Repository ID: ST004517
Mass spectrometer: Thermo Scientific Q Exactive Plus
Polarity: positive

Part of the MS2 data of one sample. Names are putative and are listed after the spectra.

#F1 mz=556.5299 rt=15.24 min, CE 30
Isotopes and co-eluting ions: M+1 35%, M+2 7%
{"mzs": [556.530, 283.263, 300.290, 70.066, 57.070, 146.118, 71.086, 132.102, 256.264, 284.267, 59.050, 87.044, 301.292, 88.076, 85.101, 69.070, 95.086, 494.492, 89.060, 83.086, 72.081, 212.238], "intensities": [100, 61, 42, 9, 9, 9, 7, 6, 4, 4, 4, 4, 3, 3, 3, 3, 2, 2, 2, 2, 2, 2], "label": ["C34H70NO4+ precursor", "C18H35O2+", "C18H38NO2+", "C4H8N+", "C4H9+", "C7H16NO2+", "C5H11+", "C6H14NO2+", "C16H34NO+", "", "C3H7O+", "C4H7O2+", "", "C4H10NO+", "C6H13+", "C5H9+", "", "", "", "", "", ""]}
#F2 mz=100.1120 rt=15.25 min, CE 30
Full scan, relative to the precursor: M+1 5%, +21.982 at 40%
{"mzs": [83.086, 55.055, 100.112, 56.050, 92.061], "intensities": [100, 41, 17, 14, 9], "label": ["C6H11+ (NH3 lost)", "C4H7+ (C2H7N lost)", "C6H14N+ precursor", "C3H6N+ (C3H8 lost)", ""]}
#F3 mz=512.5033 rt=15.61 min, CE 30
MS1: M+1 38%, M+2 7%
{"mzs": [512.504, 256.263, 283.263, 67.957, 88.076, 102.091, 70.066, 56.945, 71.086, 57.070, 67.961, 274.275, 284.266, 56.942, 95.085, 97.101, 83.086, 89.060, 494.352, 55.950], "intensities": [100, 37, 37, 11, 11, 9, 6, 5, 5, 4, 4, 4, 3, 3, 2, 2, 2, 2, 2, 2], "label": ["C32H66NO3+ precursor", "C16H34NO+", "C18H35O2+", "", "C4H10NO+", "C5H12NO+", "C4H8N+", "", "C5H11+", "C4H9+", "", "C16H36NO2+", "", "", "C7H11+", "C7H13+", "C6H11+", "", "", ""]}
#F4 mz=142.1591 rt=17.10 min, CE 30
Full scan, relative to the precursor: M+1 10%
{"mzs": [142.159, 83.086, 69.070, 65.930, 114.059], "intensities": [100, 39, 15, 14, 13], "label": ["C9H20N+ precursor", "C6H11+ (C3H9N lost)", "C5H9+ (C4H11N lost)", "", ""]}
#F5 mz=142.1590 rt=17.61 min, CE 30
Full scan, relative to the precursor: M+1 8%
{"mzs": [142.159, 83.086, 69.070, 83.921, 73.102], "intensities": [100, 44, 17, 11, 10], "label": ["C9H20N+ precursor", "C6H11+ (C3H9N lost)", "C5H9+ (C4H11N lost)", "", ""]}
#F6 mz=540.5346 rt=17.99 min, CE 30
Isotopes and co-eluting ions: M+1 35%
{"mzs": [540.535, 256.263, 311.294, 88.076, 102.091, 57.070, 70.066, 274.274, 71.086, 60.060, 312.298, 85.101, 257.266, 95.086, 311.331, 89.060, 69.070, 83.086, 59.050, 212.236, 141.044], "intensities": [100, 62, 60, 16, 13, 12, 7, 6, 6, 5, 4, 3, 3, 3, 3, 2, 2, 2, 2, 2, 1], "label": ["C34H70NO3+ precursor", "C16H34NO+", "C20H39O2+", "C4H10NO+", "C5H12NO+", "C4H9+", "C4H8N+", "C16H36NO2+", "C5H11+", "", "", "C6H13+", "", "C7H11+", "C21H43O+", "", "", "", "", "", ""]}
#F7 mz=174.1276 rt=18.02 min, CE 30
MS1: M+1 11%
{"mzs": [174.128, 132.081, 145.088, 159.104, 118.065, 144.081, 158.096, 133.084, 69.944], "intensities": [100, 17, 5, 5, 5, 3, 2, 2, 1], "label": ["C12H16N+ precursor", "C9H10N+ (C3H6 lost)", "C10H11N+•", "C11H13N+•", "C8H8N+ (C4H8 lost)", "C10H10N+ (C2H6 lost)", "C11H12N+ (CH4 lost)", "", ""]}
#F8 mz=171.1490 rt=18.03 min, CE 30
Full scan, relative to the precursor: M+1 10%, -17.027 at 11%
{"mzs": [171.149, 89.071, 72.045, 83.086, 62.982, 55.055, 69.070], "intensities": [100, 99, 75, 20, 9, 7, 4], "label": ["C9H19N2O+ precursor", "C3H9N2O+ (C6H10 lost)", "C3H6NO+ (C6H13N lost)", "C6H11+ (C3H8N2O lost)", "", "C4H7+", "C5H9+"]}
#F9 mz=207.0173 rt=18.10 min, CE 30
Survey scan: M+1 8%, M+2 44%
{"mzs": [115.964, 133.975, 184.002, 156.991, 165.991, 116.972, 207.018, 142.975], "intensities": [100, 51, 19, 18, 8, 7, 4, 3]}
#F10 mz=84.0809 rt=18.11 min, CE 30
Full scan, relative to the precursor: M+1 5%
{"mzs": [84.081, 56.050, 53.003, 67.055], "intensities": [100, 67, 8, 4], "label": ["C5H10N+ precursor", "C3H6N+ (C2H4 lost)", "", "C5H7+ (NH3 lost)"]}
#F11 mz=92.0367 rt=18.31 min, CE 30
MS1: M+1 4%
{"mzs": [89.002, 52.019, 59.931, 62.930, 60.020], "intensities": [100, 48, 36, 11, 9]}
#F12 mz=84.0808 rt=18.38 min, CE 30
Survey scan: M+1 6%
{"mzs": [84.081, 56.050, 67.055, 53.003, 55.055], "intensities": [100, 63, 3, 2, 2], "label": ["C5H10N+ precursor", "C3H6N+ (C2H4 lost)", "C5H7+ (NH3 lost)", "", ""]}
#F13 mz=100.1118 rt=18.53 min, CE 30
{"mzs": [56.050, 55.055, 83.086, 82.065, 72.081, 100.112, 59.931, 97.010, 88.004, 57.034, 83.049, 58.029, 55.018, 69.034, 73.029], "intensities": [100, 35, 32, 29, 14, 10, 6, 4, 4, 4, 4, 3, 3, 2, 2], "label": ["C3H6N+ (C3H8 lost)", "C4H7+ (C2H7N lost)", "C6H11+ (NH3 lost)", "", "C4H10N+ (C2H4 lost)", "C6H14N+ precursor", "", "", "", "", "", "", "", "", ""]}
#F14 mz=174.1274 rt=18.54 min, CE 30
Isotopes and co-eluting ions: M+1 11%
{"mzs": [174.128, 132.081, 118.065, 159.104, 151.939, 88.022, 145.088, 87.044, 106.065, 144.966, 74.076], "intensities": [100, 19, 6, 5, 3, 3, 2, 2, 2, 2, 2], "label": ["C12H16N+ precursor", "C9H10N+ (C3H6 lost)", "C8H8N+ (C4H8 lost)", "C11H13N+•", "", "", "C10H11N+•", "", "C7H8N+ (C5H8 lost)", "", ""]}
#F15 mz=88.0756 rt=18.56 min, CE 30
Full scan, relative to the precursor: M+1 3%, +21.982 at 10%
{"mzs": [70.066, 88.076, 86.006, 71.050, 74.998, 53.039, 61.029, 70.942, 72.999, 71.941, 71.013, 72.045, 85.007, 84.003], "intensities": [100, 92, 19, 13, 9, 6, 6, 5, 5, 4, 3, 3, 3, 3], "label": ["C4H8N+ (H2O lost)", "C4H10NO+ precursor", "", "C4H7O+ (NH3 lost)", "", "C4H5+ (H2O + NH3 lost)", "", "", "", "", "", "", "", ""]}
#F16 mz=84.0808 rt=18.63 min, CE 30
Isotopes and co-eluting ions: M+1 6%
{"mzs": [84.081, 56.050, 67.055, 55.055], "intensities": [100, 61, 3, 3], "label": ["C5H10N+ precursor", "C3H6N+ (C2H4 lost)", "C5H7+ (NH3 lost)", "C4H7+ (CH3N lost)"]}
#F17 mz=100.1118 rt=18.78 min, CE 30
{"mzs": [56.050, 83.086, 55.055, 82.065, 100.112, 72.081, 97.010, 57.034, 57.070, 72.045, 83.049, 88.004, 70.026], "intensities": [100, 35, 32, 31, 9, 9, 5, 5, 5, 4, 4, 3, 3], "label": ["C3H6N+ (C3H8 lost)", "C6H11+ (NH3 lost)", "C4H7+ (C2H7N lost)", "", "C6H14N+ precursor", "C4H10N+ (C2H4 lost)", "", "", "C4H9+ (C2H5N lost)", "", "", "", ""]}
#F18 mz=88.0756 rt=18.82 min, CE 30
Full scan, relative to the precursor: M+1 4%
{"mzs": [70.066, 88.076, 86.007, 71.050, 53.039, 71.013, 72.998, 74.998, 61.029, 70.942, 60.081, 71.941, 85.007, 71.069], "intensities": [100, 72, 12, 11, 8, 5, 4, 4, 3, 3, 3, 2, 2, 2], "label": ["C4H8N+ (H2O lost)", "C4H10NO+ precursor", "", "C4H7O+ (NH3 lost)", "C4H5+ (H2O + NH3 lost)", "", "", "", "", "", "", "", "", ""]}
#F19 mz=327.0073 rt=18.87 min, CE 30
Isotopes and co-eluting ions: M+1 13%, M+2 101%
{"mzs": [98.984, 174.992, 250.999, 89.060, 133.086, 116.995, 283.175], "intensities": [100, 26, 12, 6, 5, 3, 2], "label": ["", "", "C6H14Cl2O4P+ (C3H5Cl lost)", "", "", "", ""]}
#F20 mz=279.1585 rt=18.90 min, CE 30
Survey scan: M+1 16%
{"mzs": [149.023, 57.071, 87.044, 59.050, 150.026, 255.881, 205.085, 237.960, 167.034, 115.000, 57.935, 154.896], "intensities": [100, 20, 5, 4, 3, 3, 3, 3, 3, 3, 2, 2], "label": ["C8H5O3+", "C4H9+", "C4H7O2+", "", "", "", "", "", "", "", "", ""]}
#F21 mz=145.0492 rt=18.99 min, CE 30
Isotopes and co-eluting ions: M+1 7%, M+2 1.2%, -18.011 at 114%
{"mzs": [99.044, 71.050, 127.039, 86.096, 128.107, 145.050, 121.966, 81.034], "intensities": [100, 27, 22, 17, 11, 10, 10, 9], "label": ["C5H7O2+ (CH2O2 lost)", "C4H7O+ (C2H2O3 lost)", "C6H7O3+ (H2O lost)", "", "", "C6H9O4+ precursor", "", "C5H5O+ (CH2O2 + H2O lost)"]}
#F22 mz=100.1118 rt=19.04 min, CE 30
{"mzs": [56.050, 55.055, 82.065, 83.086, 72.081, 100.112, 57.070, 72.045, 59.931, 83.049, 70.026, 59.050, 97.010, 57.034], "intensities": [100, 30, 29, 20, 11, 4, 4, 4, 4, 4, 3, 3, 3, 3], "label": ["C3H6N+ (C3H8 lost)", "C4H7+ (C2H7N lost)", "", "C6H11+ (NH3 lost)", "C4H10N+ (C2H4 lost)", "C6H14N+ precursor", "C4H9+ (C2H5N lost)", "", "", "", "", "", "", ""]}
#F23 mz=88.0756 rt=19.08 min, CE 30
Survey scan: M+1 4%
{"mzs": [70.066, 88.076, 71.050, 86.007, 53.039, 61.029, 71.013, 74.998, 72.998, 60.045], "intensities": [100, 65, 16, 7, 6, 6, 4, 3, 2, 2], "label": ["C4H8N+ (H2O lost)", "C4H10NO+ precursor", "C4H7O+ (NH3 lost)", "", "C4H5+ (H2O + NH3 lost)", "", "", "", "", ""]}
#F24 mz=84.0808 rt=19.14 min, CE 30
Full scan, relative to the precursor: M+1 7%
{"mzs": [84.081, 56.050, 67.055, 55.055], "intensities": [100, 61, 3, 3], "label": ["C5H10N+ precursor", "C3H6N+ (C2H4 lost)", "C5H7+ (NH3 lost)", "C4H7+ (CH3N lost)"]}
#F25 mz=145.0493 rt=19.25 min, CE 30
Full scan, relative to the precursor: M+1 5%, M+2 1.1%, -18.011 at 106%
{"mzs": [99.044, 71.050, 86.097, 121.966, 127.039, 145.050, 81.034], "intensities": [100, 26, 16, 16, 15, 12, 10], "label": ["C5H7O2+ (CH2O2 lost)", "C4H7O+ (C2H2O3 lost)", "", "", "C6H7O3+ (H2O lost)", "C6H9O4+ precursor", "C5H5O+ (CH2O2 + H2O lost)"]}

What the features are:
F1 (556.5299): Best ion formula, uncertain: C34H70NO4+.
F2 (100.1120): Composition C6H14N+; not identified further.
Structure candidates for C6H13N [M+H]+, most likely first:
- Cyclohexylamine, NC1CCCCC1 (0.13)
- 1,2-dimethylcyclobutan-1-amine, CC1CCC1(C)N (0.05)
- CC1CCCCN1 (0.04)
- 2-ethylbut-2-en-1-amine, CC=C(CC)CN (0.04)
- other (0.74)
F3 (512.5033): Composition C32H66NO3+; not identified further.
F4 (142.1591): Composition C9H20N+; not identified further.
F5 (142.1590): Composition C9H20N+; not identified further.
F6 (540.5346): Composition C34H70NO3+; not identified further.
Structure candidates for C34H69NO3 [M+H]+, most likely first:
- 2-[dodecyl(2-hydroxyethyl)amino]ethyl octadecanoate, CCCCCCCCCCCCCCCCCC(=O)OCCN(CCO)CCCCCCCCCCCC (0.14)
- other (0.86)
F7 (174.1276): 2,2,4-Trimethyl-1,2-dihydroquinoline, C12H15N, [M+H]+, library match (level 2). SMILES CC1=CC(C)(C)Nc2ccccc21
F8 (171.1490): C9H19N2O+; most likely C9H18N2O as [M+H]+. No structure assigned.
Structure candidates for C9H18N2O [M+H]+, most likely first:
- 3-Cyclohexyl-1,1-dimethylurea, CN(C)C(=O)NC1CCCCC1 (0.28)
- other (0.72)
F9 (207.0173): No confident match or formula.
F10 (84.0809): Composition C5H10N+; not identified further.
Structure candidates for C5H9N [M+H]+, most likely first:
- Pentanenitrile, CCCCC#N (0.16)
- 2-methyl-3-methylideneazetidine, C=C1CNC1C (0.04)
- other (0.80)
F11 (92.0367): No annotation.
F12 (84.0808): Composition C5H10N+; not identified further.
Structure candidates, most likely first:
- Prolinol, OCC1CCCN1 as [M+H-H2O]+ (0.14)
- piperidin-3-ol, OC1CCCNC1 as [M+H-H2O]+ (0.10)
- Tetrahydropyridine, C1=CNCCC1 as [M+H]+ (0.05)
- other (0.71)
F13 (100.1118): C6H14N+; most likely C6H13N as [M+H]+. No structure assigned.
Structure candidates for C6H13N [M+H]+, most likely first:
- Cyclohexylamine, NC1CCCCC1 (0.29)
- other (0.71)
F14 (174.1274): Composition C12H16N+; not identified further.
Structure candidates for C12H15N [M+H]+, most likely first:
- 2,2,4-Trimethyl-1,2-dihydroquinoline, CC1=CC(C)(C)Nc2ccccc21 (0.46)
- other (0.54)
F15 (88.0756): C4H10NO+; most likely C4H9NO as [M+H]+. No structure assigned.
F16 (84.0808): Composition C5H10N+; not identified further.
Structure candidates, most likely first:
- Prolinol, OCC1CCCN1 as [M+H-H2O]+ (0.14)
- piperidin-3-ol, OC1CCCNC1 as [M+H-H2O]+ (0.10)
- Tetrahydropyridine, C1=CNCCC1 as [M+H]+ (0.05)
- other (0.71)
F17 (100.1118): C6H14N+; most likely C6H13N as [M+H]+. No structure assigned.
Structure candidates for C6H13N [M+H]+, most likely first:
- Cyclohexylamine, NC1CCCCC1 (0.29)
- other (0.71)
F18 (88.0756): C4H10NO+; most likely C4H9NO as [M+H]+. No structure assigned.
F19 (327.0073): Composition C9H19Cl3O4P+; not identified further.
Structure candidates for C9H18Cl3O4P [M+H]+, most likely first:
- Tris(1-chloro-2-propyl)phosphate, CC(CCl)OP(=O)(OC(C)CCl)OC(C)CCl (0.28)
- bis(1-chloropropan-2-yl) 2-chloropropyl phosphate, CC(Cl)COP(=O)(OC(C)CCl)OC(C)CCl (0.05)
- Tris(2-chloropropyl) phosphate, CC(Cl)COP(=O)(OCC(C)Cl)OCC(C)Cl (0.04)
- other (0.63)
F20 (279.1585): C16H23O4+; most likely C16H22O4 as [M+H]+. No structure assigned.
Structure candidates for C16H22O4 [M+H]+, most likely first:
- Dibutyl phthalate, CCCCOC(=O)c1ccccc1C(=O)OCCCC (0.30)
- Diisobutyl phthalate, CC(C)COC(=O)c1ccccc1C(=O)OCC(C)C (0.11)
- other (0.59)
F21 (145.0492): Formula only (level 4): C6H8O4, [M+H]+.
F22 (100.1118): C6H14N+; most likely C6H13N as [M+H]+. No structure assigned.
Structure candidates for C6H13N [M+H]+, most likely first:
- Cyclohexylamine, NC1CCCCC1 (0.29)
- other (0.71)
F23 (88.0756): C4H10NO+; most likely C4H9NO as [M+H]+. No structure assigned.
F24 (84.0808): Composition C5H10N+; not identified further.
Structure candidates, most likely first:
- Prolinol, OCC1CCCN1 as [M+H-H2O]+ (0.14)
- piperidin-3-ol, OC1CCCNC1 as [M+H-H2O]+ (0.10)
- Tetrahydropyridine, C1=CNCCC1 as [M+H]+ (0.05)
- other (0.71)
F25 (145.0493): Best formula C6H8O4 as [M+H]+; not identified further.
